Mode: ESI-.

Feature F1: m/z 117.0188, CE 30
59.0136 / 5 C2H3O2- loss of C2H2O2
73.0292 / 100 C3H5O2- loss of CO2
74.0247 / 5
99.0085 / 12 C4H3O3- loss of H2O
99.9254 / 36
117.0189 / 61 C4H5O4- precursor
Ion formula C4H5O4-; adduct and structure open. RT = 2.5 min

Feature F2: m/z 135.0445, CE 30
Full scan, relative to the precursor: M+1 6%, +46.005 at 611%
75.0085 / 2
91.0550 / 1 C7H7- loss of CO2
92.0263 / 3 C6H4O-•
92.0500 / 1
93.0342 / 11 C6H5O- loss of C2H2O
106.0423 / 1 C7H6O-•
107.0498 / 9 C7H7O- loss of CO
120.0212 / 6 C7H4O2-•
135.0445 / 100 C8H7O2- precursor
Ion formula C8H7O2-; adduct and structure open. Possibly formed in the source. RT = 2.5 min

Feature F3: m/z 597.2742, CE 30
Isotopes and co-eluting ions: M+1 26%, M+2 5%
71.0136 / 12 C3H3O2-
89.0241 / 42 C3H5O3-
101.0240 / 14 C4H5O3-
131.0345 / 10 C5H7O4-
149.0450 / 34 C5H9O5-
165.0548 / 11 C9H9O3-
167.1072 / 16 C10H15O2-
191.0551 / 10 C7H11O6-
537.2531 / 100 C24H41O13- loss of C2H4O2
538.2560 / 16
Likely formula C24H42O13 ([M+CH3COO]-, ion C26H45O15-). RT = 2.5 min

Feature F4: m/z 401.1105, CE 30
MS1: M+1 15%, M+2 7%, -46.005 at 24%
59.0137 / 3 C2H3O2-
80.9649 / 9 HO3S-
85.0292 / 3 C4H5O2-
94.9807 / 3 CH3O3S-
137.0239 / 5 C7H5O3-
152.9858 / 2 C3H5O5S-
164.9855 / 4 C4H5O5S-
225.0066 / 12 C6H9O7S- loss of C8H16O4
299.0432 / 2 C9H15O9S- loss of C5H10O2
401.1104 / 100 C14H25O11S- precursor
Tentative composition C14H25O11S-. RT = 2.5 min

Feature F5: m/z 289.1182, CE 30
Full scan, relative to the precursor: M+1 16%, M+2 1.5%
59.0136 / 4
115.0395 / 6 C5H7O3- loss of C10H10N2O
212.0582 / 6
227.0817 / 31 C13H11N2O2- loss of C2H6O2
228.0880 / 41
229.0952 / 7
243.1127 / 9 C14H15N2O2- loss of CH2O2
271.1077 / 100 C15H15N2O3- loss of H2O
272.1111 / 12
289.1185 / 23 C15H17N2O4- precursor
Ion formula C15H17N2O4-; adduct and structure open. RT = 2.5 min

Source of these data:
Organism or sample type: Medicago sativa (alfalfa silage)
Instrument: Thermo Orbitrap Exploris 120
Sample: material: alfalfa silage; method: negative mode; treatment: no inoculation (water spray control); sample source: CK Silage; chromatography: Reversed phase; Phenomenex Kinetex HILIC (50 x 2.1 mm, 2.6 μm); factor: No inoculation
Study: Silage-derived flavonoids reprogram rumen microbiota to improve milk fat synthesis via rumen-mammary gland axis
Repository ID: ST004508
